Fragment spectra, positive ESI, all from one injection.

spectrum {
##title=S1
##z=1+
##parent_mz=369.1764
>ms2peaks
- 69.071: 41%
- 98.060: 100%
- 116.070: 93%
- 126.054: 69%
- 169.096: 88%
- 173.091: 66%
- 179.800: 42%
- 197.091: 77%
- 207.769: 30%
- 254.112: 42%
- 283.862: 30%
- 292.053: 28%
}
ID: Likely formula C16H24N4O6 ([M+H]+, ion C16H25N4O6+). (p = 0.92). It comes off at 7.2 min. CE 35.
Ranked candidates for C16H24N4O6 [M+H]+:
  CC(NC(=O)C1CCCN1C=O)C(=O)NCC(=O)N1CCCC1C(=O)O (in silico) (0.22)
  none of these (0.78)
Peaks:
  98.060 = C5H8NO+
  116.070 = C5H10NO2+
  126.054 = C6H8NO2+
  169.096 = C8H13N2O2+
  173.091 = C7H13N2O3+
  197.091 = C9H13N2O3+
  254.112 = C11H16N3O4+

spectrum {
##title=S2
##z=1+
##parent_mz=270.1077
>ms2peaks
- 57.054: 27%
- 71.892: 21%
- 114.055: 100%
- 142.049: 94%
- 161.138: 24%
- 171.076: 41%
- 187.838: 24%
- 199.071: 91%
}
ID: The ion is C11H16N3O5+. (p = 0.98). It comes off at 7.3 min. CE 35.
Peaks:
  114.055 = C5H8NO2+
  142.049 = C6H8NO3+
  171.076 = C7H11N2O3+ (C4H5NO2 lost)
  199.071 = C8H11N2O4+ (C3H5NO lost)

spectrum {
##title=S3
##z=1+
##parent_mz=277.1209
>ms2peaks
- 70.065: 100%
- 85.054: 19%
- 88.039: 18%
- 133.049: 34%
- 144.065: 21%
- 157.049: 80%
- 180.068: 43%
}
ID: Best ion formula, uncertain: C11H21N2O4S+. (p = 0.64). It comes off at 7.3 min. CE 35.
Peaks:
  70.065 = C4H8N+
  88.039 = C3H6NO2+
  133.049 = C5H9O4+
  144.065 = C6H10NO3+
  157.049 = C7H9O4+
  180.068 = C6H14NO3S+ (C5H7NO lost)

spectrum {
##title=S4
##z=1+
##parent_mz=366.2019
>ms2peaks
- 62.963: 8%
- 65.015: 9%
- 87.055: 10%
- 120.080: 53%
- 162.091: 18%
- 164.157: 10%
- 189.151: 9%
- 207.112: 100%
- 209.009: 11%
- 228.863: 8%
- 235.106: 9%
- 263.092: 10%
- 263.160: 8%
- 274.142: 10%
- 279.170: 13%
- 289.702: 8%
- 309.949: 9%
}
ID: Likely formula C18H27N3O5 ([M+H]+, ion C18H28N3O5+). (p = 0.91). It comes off at 7.4 min. CE 35.
Ranked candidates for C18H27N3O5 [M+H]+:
  Ser-Phe-Ile, CCC(C)C(NC(=O)C(Cc1ccccc1)NC(=O)C(N)CO)C(=O)O (0.10)
  Ser-Phe-Leu, CC(C)CC(NC(=O)C(Cc1ccccc1)NC(=O)C(N)CO)C(=O)O (0.09)
  none of these (0.81)
Peaks:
  87.055 = C3H7N2O+
  120.080 = C8H10N+
  162.091 = C10H12NO+
  207.112 = C11H15N2O2+
  235.106 = C12H15N2O3+
  274.142 = C16H20NO3+ (C2H8N2O2 lost)
  279.170 = C15H23N2O3+ (C3H5NO2 lost)

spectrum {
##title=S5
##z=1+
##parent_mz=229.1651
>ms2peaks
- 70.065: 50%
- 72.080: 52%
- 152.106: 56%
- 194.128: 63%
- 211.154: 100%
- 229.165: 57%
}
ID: The ion is C10H21N4O2+. (p = 0.95). It comes off at 7.5 min. CE 35.
Peaks:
  70.065 = C4H8N+
  72.080 = C4H10N+
  152.106 = C9H14NO+ (CH7N3O lost)
  194.128 = C10H16N3O+ (H2O + NH3 lost)
  211.154 = C10H19N4O+ (H2O lost)
  229.165 = C10H21N4O2+ (precursor)

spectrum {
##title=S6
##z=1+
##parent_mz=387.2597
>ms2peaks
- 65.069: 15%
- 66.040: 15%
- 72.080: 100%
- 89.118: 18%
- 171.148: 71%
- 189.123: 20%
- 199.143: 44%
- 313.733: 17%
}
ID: Likely formula C18H34N4O5 ([M+H]+, ion C18H35N4O5+). Likely class: Polypeptides. (p = 0.96). It comes off at 7.5 min. CE 35.
Ranked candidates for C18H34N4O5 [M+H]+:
  CC(NC(=O)C(NC(=O)C(NC(=O)C(N)C(C)C)C(C)C)C(C)C)C(=O)O (in silico) (0.14)
  none of these (0.86)
Peaks:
  72.080 = C4H10N+
  171.148 = C9H19N2O+
  189.123 = C8H17N2O3+
  199.143 = C10H19N2O2+

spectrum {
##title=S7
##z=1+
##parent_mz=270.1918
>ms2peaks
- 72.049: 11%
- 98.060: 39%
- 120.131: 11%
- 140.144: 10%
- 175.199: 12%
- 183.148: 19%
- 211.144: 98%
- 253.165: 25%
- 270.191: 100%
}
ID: Likely formula C12H23N5O2 ([M+H]+, ion C12H24N5O2+). Likely class: Carboxylic acids and derivatives. (p = 0.95). It comes off at 7.5 min. CE 35.
Ranked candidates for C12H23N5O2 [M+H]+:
  cyclo(L-Leu-Arg), CC(C)CC1NC(=O)C(CCCNC(=N)N)NC1=O (0.39)
  CCC(C)C1NC(=O)C(CCCNC(=N)N)NC1=O (in silico) (0.04)
  none of these (0.57)
Peaks:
  98.060 = C5H8NO+
  183.148 = C10H19N2O+ (C2H5N3O lost)
  211.144 = C11H19N2O2+ (CH5N3 lost)
  253.165 = C12H21N4O2+ (NH3 lost)
  270.191 = C12H24N5O2+ (precursor)

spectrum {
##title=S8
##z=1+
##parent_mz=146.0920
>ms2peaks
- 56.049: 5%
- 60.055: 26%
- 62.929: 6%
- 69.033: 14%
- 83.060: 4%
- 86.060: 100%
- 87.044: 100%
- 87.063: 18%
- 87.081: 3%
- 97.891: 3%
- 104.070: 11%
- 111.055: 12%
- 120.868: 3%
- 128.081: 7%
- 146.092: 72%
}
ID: Likely formula C5H11N3O2 ([M+H]+, ion C5H12N3O2+). (p = 0.99). It comes off at 7.5 min. CE 35.
Ranked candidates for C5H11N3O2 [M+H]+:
  4-guanidinobutanoic acid, NC(N)=NCCCC(=O)O (0.40)
  4-(hydrazinylmethylideneamino)butanoic acid, NN=CNCCCC(=O)O (0.09)
  none of these (0.51)
Peaks:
  56.049 = C3H6N+ (C2H6N2O2 lost)
  69.033 = C4H5O+ (CH7N3O lost)
  86.060 = C4H8NO+ (CH4N2O lost)
  87.044 = C4H7O2+ (CH5N3 lost)
  104.070 = C4H10NO2+ (CH2N2 lost)
  111.055 = C5H7N2O+ (H2O + NH3 lost)
  128.081 = C5H10N3O+ (H2O lost)
  146.092 = C5H12N3O2+ (precursor)

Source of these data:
Organism or sample type: Homo sapiens
Instrument: Obitrap ID-X Tribrid
Decomposition stage: Fresh
Method: HILIC, positive ESI, metabolomics
Clinical group: deceased body donor
Material: tibial bone
Time: 2-10 days (fresh, pre-placement)
Dataset: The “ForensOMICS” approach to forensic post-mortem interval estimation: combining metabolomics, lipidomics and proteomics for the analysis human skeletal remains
